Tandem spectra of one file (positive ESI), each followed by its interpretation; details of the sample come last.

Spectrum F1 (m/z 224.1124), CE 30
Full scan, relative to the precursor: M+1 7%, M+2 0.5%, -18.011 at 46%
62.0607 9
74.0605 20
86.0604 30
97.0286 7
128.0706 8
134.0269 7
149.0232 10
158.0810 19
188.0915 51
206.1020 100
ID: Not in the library, but it fragments like a known compound (CC(NC(C=O)C(O)C(O)C(O)CO)C(O)O) offset by -30.0106 = -CH2O. Ion C8H18NO6+, neutral C8H17NO6. The link is tentative. RT 84 s.
Annotated peaks: m/z 206.1020 C8H16NO5+; m/z 188.0915 C8H14NO4+; m/z 158.0810 C7H12NO3+; m/z 128.0706 C6H10NO2+; m/z 97.0286 C5H5O2+; m/z 86.0604 C4H8NO+; m/z 74.0605 C3H8NO+; m/z 62.0607 C2H8NO+

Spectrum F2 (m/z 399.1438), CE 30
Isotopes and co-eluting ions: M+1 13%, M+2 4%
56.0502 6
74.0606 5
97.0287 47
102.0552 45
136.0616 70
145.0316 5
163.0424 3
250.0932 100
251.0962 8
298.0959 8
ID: Neutral formula C15H22N6O5S ([M+H]+); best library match S-adenosyl-L-methionine, SMILES C[S+](CCC(N)C(=O)[O-])CC1OC(n2cnc3c(N)ncnc32)C(O)C1O. RT 84 s.
Annotated peaks: m/z 250.0932 C10H12N5O3+; m/z 163.0424 C6H11O3S+; m/z 145.0316 C6H9O2S+; m/z 102.0552 C4H8NO2+; m/z 97.0287 C5H5O2+; m/z 74.0606 C3H8NO+; m/z 56.0502 C3H6N+

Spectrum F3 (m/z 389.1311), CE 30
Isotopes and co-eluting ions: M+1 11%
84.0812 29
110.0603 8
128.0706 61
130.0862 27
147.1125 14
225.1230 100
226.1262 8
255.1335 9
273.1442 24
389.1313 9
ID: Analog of fructosyl-lysine (NC(CCCCNCC(=O)C(O)C(O)C(O)CO)C(=O)O); mass difference +79.9663, +HO3P. Likely C12H25N2O10P, observed as [M+H]+. Treat the relationship as a lead only. RT 85 s.
Annotated peaks: m/z 389.1313 C12H26N2O10P+ (precursor); m/z 225.1230 C11H17N2O3+; m/z 147.1125 C6H15N2O2+; m/z 130.0862 C6H12NO2+; m/z 128.0706 C6H10NO2+; m/z 110.0603 C6H8NO+; m/z 84.0812 C5H10N+

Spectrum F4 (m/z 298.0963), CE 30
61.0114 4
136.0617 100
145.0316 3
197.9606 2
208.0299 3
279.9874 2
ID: Level 2: 5'-methylthioadenosine | C11H15N5O3S | [M+H]+ | CSCC1OC(n2cnc3c(N)ncnc32)C(O)C1O Regioisomers cannot be ruled out by MS2. RT 85 s.
Annotated peaks: m/z 145.0316 C6H9O2S+; m/z 136.0617 C5H6N5+ protonated adenine; m/z 61.0114 C2H5S+

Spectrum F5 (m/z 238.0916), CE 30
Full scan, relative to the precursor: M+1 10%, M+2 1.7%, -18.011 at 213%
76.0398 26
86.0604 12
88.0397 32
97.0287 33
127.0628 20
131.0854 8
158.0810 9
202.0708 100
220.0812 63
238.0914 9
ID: Likely formula C8H15NO7 ([M+H]+, ion C8H16NO7+). Likely class: Carboxylic acids and derivatives. RT 85 s.
Annotated peaks: m/z 238.0914 C8H16NO7+ (precursor); m/z 220.0812 C8H14NO6+; m/z 202.0708 C8H12NO5+; m/z 158.0810 C7H12NO3+; m/z 97.0287 C5H5O2+; m/z 88.0397 C3H6NO2+; m/z 86.0604 C4H8NO+; m/z 76.0398 C2H6NO2+

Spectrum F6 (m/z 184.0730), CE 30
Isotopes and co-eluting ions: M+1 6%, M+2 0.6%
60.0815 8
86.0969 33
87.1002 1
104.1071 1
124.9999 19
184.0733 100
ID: [M]+ of Phosphocholine (C5H15NO4P); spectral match. C[N+](C)(C)CCOP(=O)(O)O A positional isomer or stereoisomer could give the same spectrum. RT 86 s.
Annotated peaks: m/z 184.0733 C5H15NO4P+ (precursor); m/z 124.9999 C2H6O4P+; m/z 104.1071 C5H14NO+ choline; m/z 86.0969 C5H12N+; m/z 60.0815 C3H10N+ protonated trimethylamine

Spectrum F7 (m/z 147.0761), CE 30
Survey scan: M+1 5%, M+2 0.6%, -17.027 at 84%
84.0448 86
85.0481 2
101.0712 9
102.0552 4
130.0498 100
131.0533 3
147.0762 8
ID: Neutral formula C5H10N2O3 ([M+H]+); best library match Glutamine, SMILES N=C(O)CCC(N)C(=O)O. RT 86 s.
Annotated peaks: m/z 147.0762 C5H11N2O3+ (precursor); m/z 130.0498 C5H8NO3+; m/z 102.0552 C4H8NO2+; m/z 101.0712 C4H9N2O+; m/z 84.0448 C4H6NO+

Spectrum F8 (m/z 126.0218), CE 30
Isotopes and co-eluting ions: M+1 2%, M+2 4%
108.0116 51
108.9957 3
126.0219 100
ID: [M+H]+ of C2H7NO3S: Taurine, NCCS(=O)(=O)O. RT 86 s.
Structure candidates for C2H7NO3S [M+H]+, most likely first: Taurine, NCCS(=O)(=O)O 0.94; something else 0.06
Annotated peaks: m/z 126.0219 C2H8NO3S+ (precursor); m/z 108.9957 C2H5O3S+; m/z 108.0116 C2H6NO2S+

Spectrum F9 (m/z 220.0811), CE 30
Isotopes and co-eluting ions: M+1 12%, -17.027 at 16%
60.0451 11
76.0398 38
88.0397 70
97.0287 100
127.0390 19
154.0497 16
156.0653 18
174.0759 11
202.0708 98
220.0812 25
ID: The ion is C8H14NO6+. RT 86 s.
Annotated peaks: m/z 220.0812 C8H14NO6+ (precursor); m/z 202.0708 C8H12NO5+; m/z 174.0759 C7H12NO4+; m/z 156.0653 C7H10NO3+; m/z 154.0497 C7H8NO3+; m/z 127.0390 C6H7O3+; m/z 97.0287 C5H5O2+; m/z 88.0397 C3H6NO2+; m/z 76.0398 C2H6NO2+; m/z 60.0451 C2H6NO+

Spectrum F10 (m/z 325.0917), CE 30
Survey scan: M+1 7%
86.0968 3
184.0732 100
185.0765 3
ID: No annotation. RT 86 s.

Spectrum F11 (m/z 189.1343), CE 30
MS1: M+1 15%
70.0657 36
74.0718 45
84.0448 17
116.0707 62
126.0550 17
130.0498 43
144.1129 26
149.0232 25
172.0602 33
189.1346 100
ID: Likely formula C7H16N4O2 ([M+H]+, ion C7H17N4O2+). RT 87 s.
Structure candidates for C7H16N4O2 [M+H]+, most likely first: Targinine, CNC(=N)NCCCC(N)C(=O)O 0.49; something else 0.51
Annotated peaks: m/z 189.1346 C7H17N4O2+ (precursor); m/z 144.1129 C6H14N3O+; m/z 116.0707 C5H10NO2+; m/z 84.0448 C4H6NO+; m/z 70.0657 C4H8N+

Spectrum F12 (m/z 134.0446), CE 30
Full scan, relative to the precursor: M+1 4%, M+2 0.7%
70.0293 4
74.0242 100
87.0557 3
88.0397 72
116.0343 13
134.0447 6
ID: The ion is C4H8NO4+. RT 87 s.
Annotated peaks: m/z 134.0447 C4H8NO4+ (precursor); m/z 116.0343 C4H6NO3+; m/z 88.0397 C3H6NO2+; m/z 74.0242 C2H4NO2+

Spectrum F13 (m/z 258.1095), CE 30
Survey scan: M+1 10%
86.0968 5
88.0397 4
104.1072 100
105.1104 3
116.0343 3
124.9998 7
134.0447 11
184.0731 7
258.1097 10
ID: [M+H]+ of Glycero-3-phosphocholine (C8H20NO6P); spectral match. C[N+](C)(C)CCOP(=O)([O-])OCC(O)CO Stereochemistry is not determined. RT 87 s.
Annotated peaks: m/z 258.1097 C8H21NO6P+ (precursor); m/z 184.0731 C5H15NO4P+; m/z 124.9998 C2H6O4P+; m/z 104.1072 C5H14NO+; m/z 86.0968 C5H12N+

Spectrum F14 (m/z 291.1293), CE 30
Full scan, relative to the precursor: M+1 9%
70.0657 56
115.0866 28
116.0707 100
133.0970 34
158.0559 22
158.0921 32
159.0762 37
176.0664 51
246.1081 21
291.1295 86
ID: Argininosuccinic acid, C10H18N4O6, [M+H]+, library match (level 2). SMILES N=C(NCCCC(N)C(=O)O)NC(CC(=O)O)C(=O)O. RT 87 s.
Annotated peaks: m/z 291.1295 C10H19N4O6+ (precursor); m/z 246.1081 C9H16N3O5+; m/z 176.0664 C5H10N3O4+; m/z 159.0762 C6H11N2O3+; m/z 158.0559 C5H8N3O3+; m/z 133.0970 C5H13N2O2+; m/z 116.0707 C5H10NO2+; m/z 115.0866 C5H11N2O+; m/z 70.0657 C4H8N+

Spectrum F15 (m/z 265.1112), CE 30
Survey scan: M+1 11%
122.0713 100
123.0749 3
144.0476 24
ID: The ion is C12H17N4OS+. RT 87 s.
Annotated peaks: m/z 144.0476 C6H10NOS+; m/z 122.0713 C6H8N3+

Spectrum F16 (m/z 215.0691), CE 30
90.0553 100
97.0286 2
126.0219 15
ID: Best formula C5H14N2O5S as [M+H]+; not identified further. RT 87 s.
Annotated peaks: m/z 126.0219 C2H8NO3S+; m/z 90.0553 C3H8NO2+

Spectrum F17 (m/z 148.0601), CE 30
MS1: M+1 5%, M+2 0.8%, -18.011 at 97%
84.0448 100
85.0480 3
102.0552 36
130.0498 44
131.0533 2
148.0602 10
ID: Neutral formula C5H9NO4 ([M+H]+); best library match glutamic acid, SMILES NC(CCC(=O)O)C(=O)O. RT 88 s.
Annotated peaks: m/z 148.0602 C5H10NO4+ (precursor); m/z 130.0498 C5H8NO3+; m/z 102.0552 C4H8NO2+; m/z 84.0448 C4H6NO+

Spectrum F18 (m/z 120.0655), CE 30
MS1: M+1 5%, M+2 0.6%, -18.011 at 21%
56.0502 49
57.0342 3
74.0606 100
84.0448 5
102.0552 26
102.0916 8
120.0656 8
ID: Likely formula C4H9NO3 ([M+H]+, ion C4H10NO3+). RT 88 s.
Structure candidates for C4H9NO3 [M+H]+, most likely first: threonine, CC(O)C(N)C(=O)O 0.16; something else 0.84
Annotated peaks: m/z 120.0656 C4H10NO3+ (precursor); m/z 102.0552 C4H8NO2+; m/z 84.0448 C4H6NO+; m/z 74.0606 C3H8NO+; m/z 56.0502 C3H6N+

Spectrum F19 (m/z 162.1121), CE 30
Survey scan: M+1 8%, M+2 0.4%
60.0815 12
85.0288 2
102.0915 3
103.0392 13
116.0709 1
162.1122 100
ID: The ion is C7H16NO3+. RT 88 s.
Annotated peaks: m/z 162.1122 C7H16NO3+ (precursor); m/z 116.0709 C5H10NO2+; m/z 103.0392 C4H7O3+; m/z 102.0915 C5H12NO+; m/z 85.0288 C4H5O2+; m/z 60.0815 C3H10N+

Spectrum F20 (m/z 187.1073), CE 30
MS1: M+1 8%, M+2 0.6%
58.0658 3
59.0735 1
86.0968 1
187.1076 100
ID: Likely formula C8H14N2O3 ([M+H]+, ion C8H15N2O3+). RT 88 s.
Annotated peaks: m/z 187.1076 C8H15N2O3+ (precursor); m/z 86.0968 C5H12N+; m/z 58.0658 C3H8N+

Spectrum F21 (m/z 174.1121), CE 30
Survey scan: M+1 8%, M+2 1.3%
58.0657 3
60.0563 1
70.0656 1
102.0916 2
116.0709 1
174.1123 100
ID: The ion is C8H16NO3+. RT 88 s.
Annotated peaks: m/z 174.1123 C8H16NO3+ (precursor); m/z 116.0709 C5H10NO2+; m/z 102.0916 C5H12NO+; m/z 70.0656 C4H8N+; m/z 58.0657 C3H8N+

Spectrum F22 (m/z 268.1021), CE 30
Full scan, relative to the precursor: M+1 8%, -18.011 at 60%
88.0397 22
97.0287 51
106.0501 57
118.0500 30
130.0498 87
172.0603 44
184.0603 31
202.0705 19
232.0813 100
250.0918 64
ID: Likely formula C9H17NO8 ([M+H]+, ion C9H18NO8+). RT 88 s.
Structure candidates for C9H17NO8 [M+H]+, most likely first: N-(1-Deoxy-1-fructosyl)serine, O=C(O)C(CO)NCC1(O)OC(CO)C(O)C1O 0.11; something else 0.89
Annotated peaks: m/z 250.0918 C9H16NO7+; m/z 232.0813 C9H14NO6+; m/z 202.0705 C8H12NO5+; m/z 184.0603 C8H10NO4+; m/z 172.0603 C7H10NO4+; m/z 130.0498 C5H8NO3+; m/z 118.0500 C4H8NO3+; m/z 106.0501 C3H8NO3+; m/z 97.0287 C5H5O2+; m/z 88.0397 C3H6NO2+

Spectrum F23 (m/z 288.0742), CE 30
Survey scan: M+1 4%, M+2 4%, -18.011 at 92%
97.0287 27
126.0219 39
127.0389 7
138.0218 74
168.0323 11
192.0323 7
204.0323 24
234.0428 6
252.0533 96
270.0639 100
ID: Level 3: related to the [M+H]+ ion of a known compound, O=S(=O)(O)CCNCC(O)C(O)C(O)CO, with +CO (+27.9949 Da). Ion C8H18NO8S+, neutral C8H17NO8S. Treat the relationship as a lead only. RT 88 s.
Annotated peaks: m/z 270.0639 C8H16NO7S+; m/z 252.0533 C8H14NO6S+; m/z 234.0428 C8H12NO5S+; m/z 204.0323 C7H10NO4S+; m/z 192.0323 C6H10NO4S+; m/z 168.0323 C4H10NO4S+; m/z 138.0218 C3H8NO3S+; m/z 127.0389 C6H7O3+; m/z 126.0219 C2H8NO3S+; m/z 97.0287 C5H5O2+

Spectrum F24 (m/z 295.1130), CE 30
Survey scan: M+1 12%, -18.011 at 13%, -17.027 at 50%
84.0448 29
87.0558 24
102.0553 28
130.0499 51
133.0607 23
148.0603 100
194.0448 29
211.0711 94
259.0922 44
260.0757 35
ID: The ion is C10H19N2O8+. RT 89 s.
Annotated peaks: m/z 259.0922 C10H15N2O6+; m/z 211.0711 C9H11N2O4+; m/z 194.0448 C9H8NO4+; m/z 148.0603 C5H10NO4+; m/z 133.0607 C4H9N2O3+; m/z 130.0499 C5H8NO3+; m/z 102.0553 C4H8NO2+; m/z 87.0558 C3H7N2O+; m/z 84.0448 C4H6NO+

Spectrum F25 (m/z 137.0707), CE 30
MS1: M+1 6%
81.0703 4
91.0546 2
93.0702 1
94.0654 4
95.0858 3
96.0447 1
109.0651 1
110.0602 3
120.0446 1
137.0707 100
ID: The ion is C7H9N2O+. RT 89 s.
Annotated peaks: m/z 137.0707 C7H9N2O+ (precursor); m/z 120.0446 C7H6NO+; m/z 110.0602 C6H8NO+; m/z 96.0447 C5H6NO+; m/z 94.0654 C6H8N+; m/z 81.0703 C6H9+

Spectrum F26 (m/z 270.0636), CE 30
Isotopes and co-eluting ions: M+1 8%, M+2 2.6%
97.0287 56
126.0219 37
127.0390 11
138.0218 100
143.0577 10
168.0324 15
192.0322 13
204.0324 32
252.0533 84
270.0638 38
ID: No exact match. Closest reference: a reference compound, O=C(O)C(O)C(O)C(O)C(O)CNCCS(=O)(=O)O ([M+H]+ 304.0697), shifted by -34.0055 (-H2O2). So [M+H]+ of C8H15NO7S. The scaffold is a hypothesis. Co-elutes with F23, which gives this ion as a fragment: possibly formed in the source. RT 89 s.
Annotated peaks: m/z 270.0638 C8H16NO7S+ (precursor); m/z 252.0533 C8H14NO6S+; m/z 204.0324 C7H10NO4S+; m/z 192.0322 C6H10NO4S+; m/z 168.0324 C4H10NO4S+; m/z 138.0218 C3H8NO3S+; m/z 126.0219 C2H8NO3S+; m/z 97.0287 C5H5O2+

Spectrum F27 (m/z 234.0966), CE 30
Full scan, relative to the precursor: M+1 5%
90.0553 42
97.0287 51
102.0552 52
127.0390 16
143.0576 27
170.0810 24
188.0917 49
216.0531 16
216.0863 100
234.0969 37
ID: The ion is C9H16NO6+. RT 89 s.
Annotated peaks: m/z 234.0969 C9H16NO6+ (precursor); m/z 216.0863 C9H14NO5+; m/z 188.0917 C8H14NO4+; m/z 170.0810 C8H12NO3+; m/z 127.0390 C6H7O3+; m/z 102.0552 C4H8NO2+; m/z 97.0287 C5H5O2+; m/z 90.0553 C3H8NO2+

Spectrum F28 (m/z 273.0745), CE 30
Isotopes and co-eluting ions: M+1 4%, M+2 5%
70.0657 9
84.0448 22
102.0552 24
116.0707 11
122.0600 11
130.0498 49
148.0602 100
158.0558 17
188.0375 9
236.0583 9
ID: The ion is C7H17N2O7S+. Another ion of the same compound would help confirm this. RT 89 s.
Annotated peaks: m/z 148.0602 C5H10NO4+; m/z 130.0498 C5H8NO3+; m/z 122.0600 C7H8NO+; m/z 116.0707 C5H10NO2+; m/z 102.0552 C4H8NO2+; m/z 84.0448 C4H6NO+; m/z 70.0657 C4H8N+

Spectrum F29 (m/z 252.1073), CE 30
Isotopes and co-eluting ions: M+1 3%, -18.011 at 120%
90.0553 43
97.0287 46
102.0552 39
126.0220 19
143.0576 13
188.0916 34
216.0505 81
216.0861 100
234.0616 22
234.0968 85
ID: Likely formula C9H17NO7 ([M+H]+, ion C9H18NO7+). RT 90 s.
Structure candidates for C9H17NO7 [M+H]+, most likely first: N-(1-Deoxy-1-fructosyl)alanine, CC(NCC1(O)OC(CO)C(O)C1O)C(=O)O 0.17; N-(1-deoxy-fructopyranos-1-yl)-alanine betaine, CC(NCC1(O)OCC(O)C(O)C1O)C(=O)O 0.11; CC(NCC(=O)C(O)C(O)C(O)CO)C(=O)O 0.06; CC(NC(C=O)C(O)C(O)C(O)CO)C(=O)O 0.04; CC(NC1(CO)OCC(O)C(O)C1O)C(=O)O 0.04; something else 0.58
Annotated peaks: m/z 234.0968 C9H16NO6+; m/z 216.0861 C9H14NO5+; m/z 188.0916 C8H14NO4+; m/z 102.0552 C4H8NO2+; m/z 97.0287 C5H5O2+; m/z 90.0553 C3H8NO2+

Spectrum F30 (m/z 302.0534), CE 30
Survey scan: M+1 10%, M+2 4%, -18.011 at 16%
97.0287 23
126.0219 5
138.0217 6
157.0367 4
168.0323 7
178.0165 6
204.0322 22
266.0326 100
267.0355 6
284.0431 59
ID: Likely formula C8H15NO9S ([M+H]+, ion C8H16NO9S+). RT 90 s.
Structure candidates for C8H15NO9S [M+H]+, most likely first: O=C(NCCS(=O)(=O)O)C1OC(O)C(O)C(O)C1O (in silico) 0.11; something else 0.89
Annotated peaks: m/z 284.0431 C8H14NO8S+; m/z 266.0326 C8H12NO7S+; m/z 204.0322 C7H10NO4S+; m/z 178.0165 C5H8NO4S+; m/z 168.0323 C4H10NO4S+; m/z 138.0217 C3H8NO3S+; m/z 126.0219 C2H8NO3S+; m/z 97.0287 C5H5O2+

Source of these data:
Sample origin: Mus musculus
MS platform: Thermo Q Exactive Orbitrap
Run details: strain: C57BL/6; method: positive mode; treatment: unilateral ischemia-reperfusion (UIR); time: day 21 after surgery; material: kidney
Title: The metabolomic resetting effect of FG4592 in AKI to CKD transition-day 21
